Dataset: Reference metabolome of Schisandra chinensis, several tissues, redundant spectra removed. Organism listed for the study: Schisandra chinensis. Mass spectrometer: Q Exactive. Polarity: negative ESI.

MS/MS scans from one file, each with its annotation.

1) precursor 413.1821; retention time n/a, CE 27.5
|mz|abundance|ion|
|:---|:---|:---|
|55.0189|8|C3H3O-|
|57.0345|7|C3H5O-|
|58.0061|4||
|59.0138|38|C2H3O2-|
|71.0138|100|C3H3O2-|
|72.9932|4||
|73.0295|43|C3H5O2-|
|83.0139|14|C4H3O2-|
|85.0296|51|C4H5O2-|
|87.0088|47|C3H3O3-|
|89.0245|10|C3H5O3-|
|95.0140|8|C5H3O2-|
|97.0295|4||
|99.0088|12|C4H3O3-|
|101.0245|65|C4H5O3-|
|111.0087|3||
|113.0246|40|C5H5O3-|
|119.0351|4||
|129.0195|5|C5H5O4-|
|143.0352|3||
|159.0300|10|C6H7O5-|
|161.0457|40|C6H9O5-|
|207.1390|16|C13H19O2-|
|251.1284|7|C14H19O4-|
|251.1644|3||
|279.1603|13|C16H23O4-|
|369.1920|11|C19H29O7- loss of CO2|
|413.1807|71|C20H29O9- (precursor)|
Assignment: Likely formula C20H30O9 ([M-H]-, ion C20H29O9-).

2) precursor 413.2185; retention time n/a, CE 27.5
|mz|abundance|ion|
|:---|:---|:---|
|55.0189|3|C3H3O-|
|57.0345|5|C3H5O-|
|59.0138|40|C2H3O2-|
|71.0139|47|C3H3O2-|
|72.9933|3|C2HO3-|
|73.0296|15|C3H5O2-|
|83.0138|9|C4H3O2-|
|85.0295|24|C4H5O2-|
|87.0093|3|C3H3O3-|
|87.0455|3|C4H7O2-|
|89.0246|14|C3H5O3-|
|95.0146|4|C5H3O2-|
|96.9602|27||
|99.0087|7|C4H3O3-|
|101.0245|40|C4H5O3-|
|111.0090|2|C5H3O3-|
|113.0245|19|C5H5O3-|
|119.0355|5|C4H7O4-|
|135.0826|3|C9H11O-|
|159.0304|4|C6H7O5-|
|161.0459|17|C6H9O5-|
|163.1132|3|C11H15O-|
|233.1562|7||
|235.1720|3||
|249.1514|2||
|251.1653|39|C15H23O3-|
|369.2281|9|C20H33O6- loss of CO2|
|413.2182|100|C21H33O8- (precursor)|
Assignment: Composition C21H33O8-; not identified further. Class: Prenol lipids.

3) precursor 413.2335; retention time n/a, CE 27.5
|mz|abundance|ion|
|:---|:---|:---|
|59.0137|3|C2H3O2-|
|95.0138|2||
|95.0504|2||
|105.0344|9|C7H5O-|
|119.0505|14|C8H7O-|
|121.0300|2||
|123.0451|2||
|132.0217|5||
|133.0297|60|C8H5O2-|
|136.0167|13|C7H4O3-•|
|137.0244|7|C7H5O3-|
|147.0453|14|C9H7O2-|
|151.0408|2||
|153.0560|9|C8H9O3-|
|177.0193|16|C9H5O4-|
|192.0428|18|C10H8O4-•|
|199.9694|2||
|398.2112|7|C24H30O5-•|
|413.2331|100|C25H33O5- (precursor)|
Assignment: Likely formula C25H34O5 ([M-H]-, ion C25H33O5-).

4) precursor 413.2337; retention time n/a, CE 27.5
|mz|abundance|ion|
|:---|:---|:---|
|59.0139|2||
|61.0099|2||
|65.9113|1||
|95.0500|2||
|105.0349|11|C7H5O-|
|119.0502|7|C8H7O-|
|121.0295|2||
|132.0215|3||
|133.0297|73|C8H5O2-|
|134.0323|2||
|136.0169|15|C7H4O3-•|
|137.0240|6|C7H5O3-|
|147.0451|11|C9H7O2-|
|151.0395|2||
|153.0561|8|C8H9O3-|
|160.0165|3||
|163.0398|2||
|175.0395|2||
|177.0195|17|C9H5O4-|
|178.0238|2||
|192.0432|9|C10H8O4-•|
|369.2428|2||
|398.2088|11||
|413.2325|100|C25H33O5- (precursor)|
Assignment: Likely formula C25H34O5 ([M-H]-, ion C25H33O5-).

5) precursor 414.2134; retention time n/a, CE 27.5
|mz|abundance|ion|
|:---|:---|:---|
|55.0189|4|C3H3O-|
|57.0345|3||
|58.0058|4||
|59.0139|100|C2H3O2-|
|71.0139|83|C3H3O2-|
|72.9930|7|C2HO3-|
|73.0296|16|C3H5O2-|
|78.9271|2||
|83.0140|5|C4H3O2-|
|85.0296|24|C4H5O2-|
|87.0087|4|C3H3O3-|
|89.0245|72|C3H5O3-|
|95.0140|6|C5H3O2-|
|96.9603|2||
|99.0089|7|C4H3O3-|
|101.0246|57|C4H5O3-|
|113.0246|34|C5H5O3-|
|119.0353|28|C4H7O4-|
|131.0349|2||
|161.0459|21|C6H9O5-|
|162.0488|2||
|179.0560|6|C6H11O6-|
|252.1674|3||
|253.1449|7|C14H21O4-|
|253.1779|3||
|370.2315|4||
|414.2193|3||
Assignment: Composition C20H32NO8-; not identified further.

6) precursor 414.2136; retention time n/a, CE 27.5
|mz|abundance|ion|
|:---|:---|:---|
|57.0342|9|C3H5O-|
|59.0138|94|C2H3O2-|
|61.9882|17||
|71.0138|100|C3H3O2-|
|73.0292|16|C3H5O2-|
|74.9618|11||
|85.0294|33|C4H5O2-|
|89.0244|62|C3H5O3-|
|101.0244|47|C4H5O3-|
|113.0244|26|C5H5O3-|
|119.0349|32|C4H7O4-|
|125.0245|17|C6H5O3-|
|126.9147|10||
|161.0457|26|C6H9O5-|
|187.8239|15||
|224.0669|9||
|278.2841|10||
Assignment: Composition C20H32NO8-; not identified further.

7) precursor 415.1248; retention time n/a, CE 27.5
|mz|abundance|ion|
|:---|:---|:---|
|59.0137|2||
|71.0139|5|C3H3O2-|
|73.0294|9|C3H5O2-|
|81.0344|2||
|85.0297|5|C4H5O2-|
|95.0140|5|C5H3O2-|
|101.0242|2||
|108.0219|91|C6H4O2-•|
|109.0297|78|C6H5O2-|
|113.0246|2||
|121.0299|2||
|123.0089|4||
|151.0398|2||
|152.0117|88|C7H4O4-•|
|153.0197|38|C7H5O4-|
|165.0190|2||
|315.0728|4||
|371.0988|11|C16H19O10- loss of C2H4O|
|397.1138|4|C18H21O10- loss of H2O|
|415.1249|100|C18H23O11- (precursor)|
Assignment: Likely formula C18H24O11 ([M-H]-, ion C18H23O11-).

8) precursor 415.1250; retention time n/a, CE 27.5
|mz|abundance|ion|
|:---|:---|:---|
|55.0186|3|C3H3O-|
|59.0139|42|C2H3O2-|
|69.0345|5|C4H5O-|
|69.0440|9||
|71.0139|43|C3H3O2-|
|72.9931|3|C2HO3-|
|73.0295|13|C3H5O2-|
|83.0141|7|C4H3O2-|
|85.0296|16|C4H5O2-|
|87.0088|3|C3H3O3-|
|89.0245|23|C3H5O3-|
|95.0141|5|C5H3O2-|
|96.9601|4||
|99.0087|5|C4H3O3-|
|101.0245|34|C4H5O3-|
|101.0608|4|C5H9O2-|
|113.0246|18|C5H5O3-|
|119.0353|8|C4H7O4-|
|123.0088|5||
|124.0168|18|C6H4O3-•|
|125.0246|64|C6H5O3-|
|149.9959|32||
|161.0457|13|C6H9O5-|
|168.0065|59|C7H4O5-•|
|169.0129|5||
|253.1806|3||
|397.1144|5|C18H21O10- loss of H2O|
|415.1249|100|C18H23O11- (precursor)|
Assignment: Likely formula C18H24O11 ([M-H]-, ion C18H23O11-).

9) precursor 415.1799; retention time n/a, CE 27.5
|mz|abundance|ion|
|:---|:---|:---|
|59.0138|6|C2H3O2-|
|71.0138|8|C3H3O2-|
|73.0295|2||
|79.9574|3||
|85.0296|3||
|89.0244|4|C3H5O3-|
|96.9602|100|HO4S-|
|101.0245|6|C4H5O3-|
|113.0246|4||
|415.1794|81|C20H31O7S- (precursor)|
Assignment: Likely formula C20H32O7S ([M-H]-, ion C20H31O7S-).

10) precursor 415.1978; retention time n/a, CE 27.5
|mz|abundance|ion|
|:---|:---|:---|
|59.0138|13|C2H3O2-|
|69.0012|3||
|69.0346|5|C4H5O-|
|71.0139|9|C3H3O2-|
|85.0296|3||
|89.0245|8|C3H5O3-|
|101.0245|4|C4H5O3-|
|109.0660|10|C7H9O-|
|113.0246|5|C5H5O3-|
|119.0350|3||
|163.1131|7|C11H15O-|
|175.1131|3||
|179.0564|2||
|191.1443|40|C13H19O-|
|192.1475|3||
|193.1232|2||
|209.1548|5|C13H21O2-|
|235.1340|25|C14H19O3-|
|253.1447|100|C14H21O4-|
|254.1481|8||
|277.1443|3||
|295.1549|2||
Assignment: Likely formula C20H32O9 ([M-H]-, ion C20H31O9-).

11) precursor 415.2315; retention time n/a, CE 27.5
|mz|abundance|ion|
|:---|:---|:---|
|74.9910|6|C2H3OS-|
|77.0067|66|C2H5OS-|
|163.1129|3||
|187.1132|2||
|280.1456|2||
|337.2176|100|C23H29O2- loss of C2H6OS|
|338.2217|11||
|415.2321|13|C25H35O3S- (precursor)|
Assignment: Composition C25H35O3S-; not identified further.

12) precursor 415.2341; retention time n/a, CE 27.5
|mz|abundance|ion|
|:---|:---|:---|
|58.0060|4||
|59.0139|100|C2H3O2-|
|71.0139|65|C3H3O2-|
|72.9931|4|C2HO3-|
|73.0295|4|C3H5O2-|
|83.0139|3||
|85.0296|14|C4H5O2-|
|87.0086|3||
|89.0245|78|C3H5O3-|
|95.0140|4||
|101.0245|35|C4H5O3-|
|113.0246|27|C5H5O3-|
|119.0351|34|C4H7O4-|
|131.0352|3||
|143.0351|5|C6H7O4-|
|149.0456|3||
|161.0460|7|C6H9O5-|
|179.0561|6|C6H11O6-|
|415.2350|5|C21H35O8- (precursor)|
Assignment: Likely formula C21H36O8 ([M-H]-, ion C21H35O8-). Class: Prenol lipids.

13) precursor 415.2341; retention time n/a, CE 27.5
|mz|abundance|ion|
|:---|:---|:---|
|55.0188|2|C3H3O-|
|57.0345|2|C3H5O-|
|58.0058|1||
|59.0139|20|C2H3O2-|
|69.0703|3|C5H9-|
|69.0738|1||
|71.0139|19|C3H3O2-|
|72.0168|1||
|72.9931|2|C2HO3-|
|73.0295|5|C3H5O2-|
|83.0139|5|C4H3O2-|
|85.0296|10|C4H5O2-|
|86.0009|1||
|87.0087|1|C3H3O3-|
|89.0245|5|C3H5O3-|
|95.0138|1|C5H3O2-|
|96.9603|1||
|99.0090|2|C4H3O3-|
|101.0245|11|C4H5O3-|
|111.0088|1||
|113.0246|5|C5H5O3-|
|119.0349|1|C4H7O4-|
|125.0247|1||
|161.0454|1|C6H9O5-|
|253.1809|4|C15H25O3-|
|387.2769|1||
|397.2231|2|C21H33O7- loss of H2O|
|415.2338|100|C21H35O8- (precursor)|
Assignment: Likely formula C21H36O8 ([M-H]-, ion C21H35O8-). Class: Prenol lipids.

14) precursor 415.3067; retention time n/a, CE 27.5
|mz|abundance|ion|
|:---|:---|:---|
|279.2695|93|C19H35O-|
|280.2728|9||
|323.2592|41|C20H35O3- loss of C3H8O3|
|324.2614|5||
|341.2697|100|C20H37O4- loss of C3H6O2|
|342.2723|11||
|415.3068|41|C23H43O6- (precursor)|
Assignment: Composition C23H43O6-; not identified further.

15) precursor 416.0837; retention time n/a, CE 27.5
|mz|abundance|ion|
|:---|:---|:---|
|59.0137|2||
|61.9883|13||
|71.0139|3||
|85.0297|6|C4H5O2-|
|93.0351|2||
|127.0404|2||
|181.0507|6|C9H9O4-|
|191.0563|100|C7H11O6-|
|192.0602|4||
|255.0876|5|C12H15O6-|
|353.0884|5||
Assignment: Tentative composition C16H18NO12-.

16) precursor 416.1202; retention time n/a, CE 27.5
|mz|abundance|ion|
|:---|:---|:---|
|57.0342|6|C3H5O-|
|59.0138|100|C2H3O2-|
|69.0672|8||
|69.0713|44|C5H9-|
|71.0138|78|C3H3O2-|
|72.0173|9||
|72.9929|6|C2HO3-|
|73.0294|23|C3H5O2-|
|83.0140|7|C4H3O2-|
|85.0295|26|C4H5O2-|
|86.0330|7||
|87.0089|11|C3H3O3-|
|89.0246|83|C3H5O3-|
|90.0279|13||
|101.0245|55|C4H5O3-|
|102.0278|9||
|113.0249|29|C5H5O3-|
|119.0350|12|C4H7O4-|
|131.0352|21|C5H7O4-|
|132.0377|9||
|149.0457|29|C5H9O5-|
|150.0488|8||
|161.0459|20|C6H9O5-|
|173.0465|8|C7H9O5-|
|191.0564|15|C7H11O6-|
|192.0610|9||
|284.1194|7||
|381.1781|6||
Assignment: Tentative composition C17H22NO11-.

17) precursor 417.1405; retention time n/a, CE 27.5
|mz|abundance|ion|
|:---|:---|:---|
|59.0139|100|C2H3O2-|
|71.0140|7|C3H3O2-|
|73.0295|2||
|85.0295|6|C4H5O2-|
|89.0246|5|C3H5O3-|
|101.0246|5|C4H5O3-|
|119.0352|3||
|134.0374|27|C8H6O2-•|
|145.0299|4|C9H5O2-|
|149.0609|6|C9H9O2-|
|149.0973|4||
|151.0762|4||
|161.0247|4||
|161.0461|3||
|162.0323|13|C9H6O3-•|
|166.0272|3||
|167.0715|2||
|177.0556|18|C10H9O3-|
|179.0566|3||
|180.0431|13|C9H8O4-•|
|181.0500|4|C9H9O4-|
|195.0663|98|C10H11O4-|
|196.0699|4||
|197.0454|4||
|211.0977|3||
|255.1241|24|C13H19O5-|
Assignment: Likely formula C16H22O9 ([M+CH3COO]-, ion C18H25O11-).

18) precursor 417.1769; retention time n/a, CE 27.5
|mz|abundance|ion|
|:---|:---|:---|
|58.0060|4||
|59.0138|100|C2H3O2-|
|71.0139|65|C3H3O2-|
|72.9931|4||
|73.0294|4||
|83.0140|5|C4H3O2-|
|85.0296|12|C4H5O2-|
|87.0088|3||
|89.0245|74|C3H5O3-|
|95.0140|4|C5H3O2-|
|99.0088|2||
|101.0245|38|C4H5O3-|
|113.0245|26|C5H5O3-|
|119.0351|34|C4H7O4-|
|131.0354|5|C5H7O4-|
|143.0355|4|C6H7O4-|
|149.0462|3||
|161.0459|7|C6H9O5-|
|164.0482|2||
|166.0637|2||
|179.0561|5|C6H11O6-|
|194.0951|2||
|222.0901|2||
|237.1136|11|C13H17O4-|
|417.1761|9|C19H29O10- (precursor)|
Assignment: Likely formula C19H30O10 ([M-H]-, ion C19H29O10-).

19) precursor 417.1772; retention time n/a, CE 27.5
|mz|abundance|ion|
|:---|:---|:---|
|57.0346|2||
|59.0139|100|C2H3O2-|
|61.9884|6||
|71.0139|23|C3H3O2-|
|73.0296|4||
|85.0298|9|C4H5O2-|
|87.0089|2||
|89.0245|18|C3H5O3-|
|99.0091|2||
|101.0246|16|C4H5O3-|
|113.0246|12|C5H5O3-|
|119.0353|10|C4H7O4-|
|135.0453|2||
|143.0352|2||
|159.0306|2||
|161.0458|16|C6H9O5-|
|177.0923|5|C11H13O2-|
|179.0343|2||
|179.0562|4|C6H11O6-|
|191.0563|4|C7H11O6-|
|237.0541|2||
|357.1559|18|C17H25O8- loss of C2H4O2|
|358.1575|2||
Assignment: Composition C19H29O10-; not identified further.

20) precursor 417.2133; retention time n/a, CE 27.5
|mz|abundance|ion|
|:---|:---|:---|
|55.0187|2|C3H3O-|
|57.0345|2|C3H5O-|
|59.0138|15|C2H3O2-|
|71.0138|27|C3H3O2-|
|73.0295|8|C3H5O2-|
|83.0139|4|C4H3O2-|
|85.0296|14|C4H5O2-|
|86.0009|1||
|87.0088|6|C3H3O3-|
|89.0245|6|C3H5O3-|
|95.0138|3|C5H3O2-|
|99.0088|3|C4H3O3-|
|101.0244|19|C4H5O3-|
|111.0090|1|C5H3O3-|
|113.0245|11|C5H5O3-|
|114.0688|1||
|119.0352|2|C4H7O4-|
|126.0324|4||
|141.0920|3||
|143.1079|2||
|161.0458|5|C6H9O5-|
|193.1593|3||
|227.0352|3||
|255.0301|5||
|255.1604|3|C14H23O4-|
|284.0327|3||
|285.0399|3||
|417.2130|100|C20H33O9- (precursor)|
Assignment: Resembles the [M-H]- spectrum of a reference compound (CC(O)C=CC1C(C)C(OC2OC(CO)C(O)C(O)C2O)C(O)CC1(C)C, m/z 389.2181); the precursor differs by +CO. Likely C20H34O9, observed as [M-H]-. The scaffold is a hypothesis.

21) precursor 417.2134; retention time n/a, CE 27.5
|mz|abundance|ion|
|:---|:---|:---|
|59.0139|24|C2H3O2-|
|65.0032|5|C4HO-|
|71.0139|32|C3H3O2-|
|73.0295|9|C3H5O2-|
|83.0140|8|C4H3O2-|
|85.0296|16|C4H5O2-|
|89.0245|12|C3H5O3-|
|101.0246|19|C4H5O3-|
|107.0138|5||
|113.0246|14|C5H5O3-|
|119.0351|4|C4H7O4-|
|124.0167|10|C6H4O3-•|
|125.0246|4|C6H5O3-|
|134.0375|5||
|151.0038|20||
|152.0117|68|C7H4O4-•|
|161.0457|12|C6H9O5-|
|178.9988|75||
|227.0352|42|C13H7O4-|
|237.1501|5|C14H21O3-|
|255.0301|52||
|255.1602|29|C14H23O4-|
|256.0361|9||
|269.0456|27||
|284.0328|41||
|285.0405|34||
|286.0474|15||
|417.2114|100|C20H33O9- (precursor)|
Assignment: Likely formula C20H34O9 ([M-H]-, ion C20H33O9-).

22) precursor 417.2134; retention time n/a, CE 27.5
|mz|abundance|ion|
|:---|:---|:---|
|59.0139|24|C2H3O2-|
|65.0032|5|C4HO-|
|71.0139|32|C3H3O2-|
|73.0295|9|C3H5O2-|
|83.0140|8|C4H3O2-|
|85.0296|16|C4H5O2-|
|89.0245|12|C3H5O3-|
|101.0246|19|C4H5O3-|
|107.0138|5||
|113.0246|14|C5H5O3-|
|119.0351|4|C4H7O4-|
|124.0167|10|C6H4O3-•|
|125.0246|4|C6H5O3-|
|134.0375|5||
|151.0038|20||
|152.0117|68|C7H4O4-•|
|161.0457|12|C6H9O5-|
|178.9988|75||
|227.0352|42|C13H7O4-|
|237.1501|5|C14H21O3-|
|255.0301|52||
|255.1602|29|C14H23O4-|
|256.0361|9||
|269.0456|27||
|284.0328|41||
|285.0405|34||
|286.0474|15||
|417.2114|100|C20H33O9- (precursor)|
Assignment: Likely formula C20H34O9 ([M-H]-, ion C20H33O9-).
